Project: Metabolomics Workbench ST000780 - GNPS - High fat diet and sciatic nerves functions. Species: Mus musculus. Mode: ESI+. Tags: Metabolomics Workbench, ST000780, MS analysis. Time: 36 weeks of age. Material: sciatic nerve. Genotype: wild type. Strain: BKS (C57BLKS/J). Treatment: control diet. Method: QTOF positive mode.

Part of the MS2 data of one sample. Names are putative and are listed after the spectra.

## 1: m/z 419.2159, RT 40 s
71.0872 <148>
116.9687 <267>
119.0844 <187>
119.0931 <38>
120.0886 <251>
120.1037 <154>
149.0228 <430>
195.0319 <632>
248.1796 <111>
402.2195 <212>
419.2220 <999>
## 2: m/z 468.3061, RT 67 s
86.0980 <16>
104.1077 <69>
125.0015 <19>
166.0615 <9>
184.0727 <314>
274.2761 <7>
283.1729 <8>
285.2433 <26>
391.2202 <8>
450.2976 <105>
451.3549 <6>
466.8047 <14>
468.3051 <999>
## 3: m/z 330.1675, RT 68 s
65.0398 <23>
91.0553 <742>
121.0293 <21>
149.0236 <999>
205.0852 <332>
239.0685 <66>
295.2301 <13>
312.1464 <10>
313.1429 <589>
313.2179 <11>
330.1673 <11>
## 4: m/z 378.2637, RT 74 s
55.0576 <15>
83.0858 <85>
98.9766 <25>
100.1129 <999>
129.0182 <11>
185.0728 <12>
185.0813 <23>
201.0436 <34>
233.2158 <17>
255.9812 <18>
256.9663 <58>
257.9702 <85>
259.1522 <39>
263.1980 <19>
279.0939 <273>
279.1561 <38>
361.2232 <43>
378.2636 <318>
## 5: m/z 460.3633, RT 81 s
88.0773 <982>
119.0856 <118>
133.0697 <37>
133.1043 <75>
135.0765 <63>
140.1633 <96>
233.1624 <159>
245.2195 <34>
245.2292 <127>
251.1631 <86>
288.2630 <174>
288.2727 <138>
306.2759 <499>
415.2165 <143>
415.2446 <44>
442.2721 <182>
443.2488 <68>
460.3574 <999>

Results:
1 (419.2159): No confident match or formula.
2 (468.3061): [M+H]+ of LPC 14:0, C22H46NO7P (rule-based lipid annotation).
Peak formulas, by exact mass: 104.1077 C5H14NO+; 184.0727 C5H15NO4P+; 285.2433 C17H33O3+; 450.2976 C22H45NO6P+ (H2O lost); 468.3051 precursor
3 (330.1675): [M+NH4]+ of C19H20O4: Benzyl butyl phthalate, CCCCOC(=O)c1ccccc1C(=O)OCc1ccccc1, or an isomer much like it. Class: Benzene and substituted derivatives.
Chance of each structure for C19H20O4 [M+NH4]+: Benzyl butyl phthalate, CCCCOC(=O)c1ccccc1C(=O)OCc1ccccc1: 99%; none of these: 1%
Peak formulas, by exact mass: 91.0553 C7H7+; 149.0236 C8H5O3+; 205.0852 C12H13O3+; 313.1429 C19H21O4+ (NH3 lost); 330.1673 precursor
4 (378.2637): Likely formula C22H35NO4 ([M+H]+, ion C22H36NO4+). Class: Benzene and substituted derivatives.
Peak formulas, by exact mass: 83.0858 C6H11+; 100.1129 C6H14N+; 378.2636 precursor
5 (460.3633): Unassigned.
